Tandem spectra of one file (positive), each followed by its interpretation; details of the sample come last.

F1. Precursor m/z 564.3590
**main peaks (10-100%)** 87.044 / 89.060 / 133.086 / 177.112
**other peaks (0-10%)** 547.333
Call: [M+NH4]+ of dodecaethylene glycol (C24H50O13); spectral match. OCCOCCOCCOCCOCCOCCOCCOCCOCCOCCOCCOCCO Isomers are not excluded. Compound class: Organic oxygen compounds / Organooxygen compounds. Observed at 4.5 min.

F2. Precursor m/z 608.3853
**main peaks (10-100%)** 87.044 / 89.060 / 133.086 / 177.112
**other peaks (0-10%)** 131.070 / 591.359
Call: Peaks explained: 133.086 C6H13O3+, 89.060 C4H9O2+. Level 3: C26H54O14 | [M+NH4]+ | HO-PEG13-OH or isomer | OCCOCCOCCOCCOCCOCCOCCOCCOCCOCCOCCOCCOCCO. Observed at 4.6 min.

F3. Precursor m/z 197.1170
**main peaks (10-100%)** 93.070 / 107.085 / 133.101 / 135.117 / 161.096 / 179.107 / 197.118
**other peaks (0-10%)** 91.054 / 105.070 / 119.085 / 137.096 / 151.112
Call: Level 2: Loliolide | C11H16O3 | [M+H]+ | CC1(C)CC(O)CC2(C)OC(=O)C=C12 Regioisomers cannot be ruled out by MS2. Observed at 4.6 min.

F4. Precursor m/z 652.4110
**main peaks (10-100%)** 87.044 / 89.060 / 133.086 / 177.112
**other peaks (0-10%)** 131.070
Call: [M+NH4]+ of C28H58O15. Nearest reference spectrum HO-PEG14-OH, OCCOCCOCCOCCOCCOCCOCCOCCOCCOCCOCCOCCOCCOCCO; the fit is partial, so an isomer is as likely. Observed at 4.8 min.

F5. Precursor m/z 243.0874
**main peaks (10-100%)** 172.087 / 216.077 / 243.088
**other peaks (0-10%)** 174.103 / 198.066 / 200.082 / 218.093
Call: C12H10N4O2, seen as [M+H]+. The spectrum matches lumichrome, c12nc(O)nc(O)c1nc1cc(C)c(C)cc1n2 (MSI level 2). Compound class: Pteridines and derivatives. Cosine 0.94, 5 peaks. Observed at 5.3 min.

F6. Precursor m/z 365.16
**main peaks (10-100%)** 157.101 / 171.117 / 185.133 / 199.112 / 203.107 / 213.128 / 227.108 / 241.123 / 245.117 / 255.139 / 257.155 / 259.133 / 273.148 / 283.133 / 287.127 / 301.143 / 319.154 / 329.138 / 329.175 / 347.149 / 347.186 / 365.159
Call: Unassigned. Observed at 6.2 min.

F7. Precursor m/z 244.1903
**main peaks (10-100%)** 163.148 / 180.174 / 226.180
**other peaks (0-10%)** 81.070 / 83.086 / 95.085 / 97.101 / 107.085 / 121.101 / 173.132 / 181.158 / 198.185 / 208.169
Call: The precursor loses H2O (water) to 226.180. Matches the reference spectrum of N-Undecanoylglycine. Formula C13H25NO3, ion [M+H]+, structure CCCCCCCCCCC(=O)NCC(=O)O. Chain, branch and double-bond positions are not determined. Belongs to Organic acids and derivatives / Carboxylic acids and derivatives. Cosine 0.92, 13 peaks. Observed at 7.5 min.

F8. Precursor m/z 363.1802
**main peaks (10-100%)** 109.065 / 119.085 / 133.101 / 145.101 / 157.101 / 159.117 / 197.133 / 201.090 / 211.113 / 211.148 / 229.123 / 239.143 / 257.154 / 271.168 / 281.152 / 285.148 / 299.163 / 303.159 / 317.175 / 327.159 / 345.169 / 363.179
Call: Not annotated. Observed at 7.7 min.

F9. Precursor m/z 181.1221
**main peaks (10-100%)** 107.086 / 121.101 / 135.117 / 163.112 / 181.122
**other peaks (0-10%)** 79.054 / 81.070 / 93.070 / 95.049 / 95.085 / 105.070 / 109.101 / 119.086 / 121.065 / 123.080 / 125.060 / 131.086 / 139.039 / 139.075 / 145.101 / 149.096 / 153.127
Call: Level 2: Dihydroactinidiolide | C11H16O2 | [M+H]+ | CC1(C)CCCC2(C)OC(=O)C=C12 Regioisomers cannot be ruled out by MS2. Compound class: Organoheterocyclic compounds > Benzofurans. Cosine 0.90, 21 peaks. Observed at 7.9 min.

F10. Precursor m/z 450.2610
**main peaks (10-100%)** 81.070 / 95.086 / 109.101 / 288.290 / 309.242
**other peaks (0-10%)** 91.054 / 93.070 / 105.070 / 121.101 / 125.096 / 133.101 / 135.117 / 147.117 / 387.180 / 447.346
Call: LPE 16:2, C21H40NO7P, [M+H]+; lysophosphatidylethanolamine by its class-specific fragments. Observed at 8.0 min.

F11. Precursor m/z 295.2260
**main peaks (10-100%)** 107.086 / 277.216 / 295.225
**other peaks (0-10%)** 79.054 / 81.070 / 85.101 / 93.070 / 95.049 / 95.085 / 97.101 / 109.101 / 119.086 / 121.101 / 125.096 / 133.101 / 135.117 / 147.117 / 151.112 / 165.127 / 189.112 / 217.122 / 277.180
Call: Peaks explained: 277.216 C18H29O2+, 165.127 C11H17O+, 125.096 C8H13O+, 107.086 C8H11+, 93.070 C7H9+, 81.070 C6H9+. C18H30O3, [M+H]+: FA 18:3;O or an isomer (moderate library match). Class: fatty acid. Observed at 8.3 min.

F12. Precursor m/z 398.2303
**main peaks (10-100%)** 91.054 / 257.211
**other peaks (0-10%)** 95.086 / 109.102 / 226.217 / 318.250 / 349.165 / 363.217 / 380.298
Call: Fragment formulas: 257.211 C15H29O3+, 226.217 C14H28NO+, 109.102 C8H13+, 95.086 C7H11+, 91.054 C7H7+. Lipid: LPE 12:0 (C17H36NO7P, [M+H]+). Observed at 8.8 min.

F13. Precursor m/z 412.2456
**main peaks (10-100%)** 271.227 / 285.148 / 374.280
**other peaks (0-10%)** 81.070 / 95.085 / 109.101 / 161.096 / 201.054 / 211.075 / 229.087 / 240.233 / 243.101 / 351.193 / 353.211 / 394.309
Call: Peaks explained: 271.227 C16H31O3+, 240.233 C15H30NO+. Level 3: LPE 13:0 | C18H38NO7P | [M+H]+. Branching and the place of the chain on the backbone are not determined. Observed at 9.3 min.

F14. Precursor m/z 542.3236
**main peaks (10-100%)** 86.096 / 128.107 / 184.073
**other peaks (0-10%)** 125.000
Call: Level 3: LPC 20:5 | C28H48NO7P | [M+H]+. Observed at 9.7 min.

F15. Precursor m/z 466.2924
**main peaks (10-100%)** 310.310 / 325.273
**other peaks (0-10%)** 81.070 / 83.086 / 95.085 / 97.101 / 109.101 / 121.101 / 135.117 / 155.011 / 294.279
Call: Lipid: LPE 17:1 (C22H44NO7P, [M+H]+). Double-bond position and branching are not determined. Observed at 10.1 min.

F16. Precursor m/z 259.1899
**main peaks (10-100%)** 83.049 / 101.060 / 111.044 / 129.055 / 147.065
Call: Assigned ions: 129.055 C6H9O3+, 101.060 C5H9O2+. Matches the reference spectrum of dibutyladipate. Formula C14H26O4, ion [M+H]+, structure CCCCOC(=O)CCCCC(=O)OCCCC. A positional isomer or stereoisomer could give the same spectrum. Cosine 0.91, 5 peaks. Observed at 10.1 min.

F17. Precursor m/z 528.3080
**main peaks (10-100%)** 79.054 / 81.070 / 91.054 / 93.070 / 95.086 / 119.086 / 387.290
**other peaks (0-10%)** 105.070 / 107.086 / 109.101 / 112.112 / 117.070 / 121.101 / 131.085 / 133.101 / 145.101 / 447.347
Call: Fragment formulas: 387.290 C25H39O3+, 95.086 C7H11+, 93.070 C7H9+, 91.054 C7H7+, 81.070 C6H9+, 79.054 C6H7+. Level 3: LPE 22:5 | C27H46NO7P | [M+H]+. Double-bond position and branching are not determined. Observed at 10.2 min.

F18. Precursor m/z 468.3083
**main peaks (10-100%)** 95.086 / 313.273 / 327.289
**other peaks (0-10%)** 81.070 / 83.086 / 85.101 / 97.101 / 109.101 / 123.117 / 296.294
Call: [M+H]+ of LPE 17:0, C22H46NO7P (rule-based lipid annotation). Observed at 10.3 min.

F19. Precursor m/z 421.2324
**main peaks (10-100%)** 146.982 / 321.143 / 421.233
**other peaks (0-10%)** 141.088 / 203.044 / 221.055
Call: Assigned ions: 321.143 C12H27NaO6P+, 221.055 C6H15NaO5P+, 146.982 C2H5NaO4P+. Neutral formula C18H39O7P ([M+Na]+); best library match Tri(butoxyethyl)phosphate, SMILES O(CCOCCCC)P(=O)(OCCOCCCC)OCCOCCCC. Class: Organic acids and derivatives > Organic phosphoric acids and derivatives. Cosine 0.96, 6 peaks. Observed at 10.4 min.

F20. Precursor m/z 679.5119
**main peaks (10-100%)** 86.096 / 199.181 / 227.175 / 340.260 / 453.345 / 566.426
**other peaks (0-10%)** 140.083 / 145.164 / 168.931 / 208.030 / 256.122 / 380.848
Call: Unknown. Observed at 11.0 min.

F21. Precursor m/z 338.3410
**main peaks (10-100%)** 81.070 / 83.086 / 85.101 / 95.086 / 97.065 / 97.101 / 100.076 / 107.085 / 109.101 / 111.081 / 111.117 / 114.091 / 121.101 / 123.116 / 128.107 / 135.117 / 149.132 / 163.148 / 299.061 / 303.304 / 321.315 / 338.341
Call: FA 22:1 amide, C22H43NO, [M+H]+ (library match). Compound class: fatty acid amide. Observed at 12.4 min.

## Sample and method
Source given for the study: environmental samples
MS platform: Q Exactive
Preparation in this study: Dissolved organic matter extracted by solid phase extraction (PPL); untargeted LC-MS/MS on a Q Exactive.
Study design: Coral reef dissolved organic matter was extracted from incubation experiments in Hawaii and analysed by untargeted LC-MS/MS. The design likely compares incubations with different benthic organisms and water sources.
Extract: solid phase extraction PPL
Setting: coral reef incubation experiment
Material: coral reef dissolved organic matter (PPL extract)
Project: Coral reef DOM - REACTOME Hawaii 2017
Tags: Coral, Incubation, Marine DOM
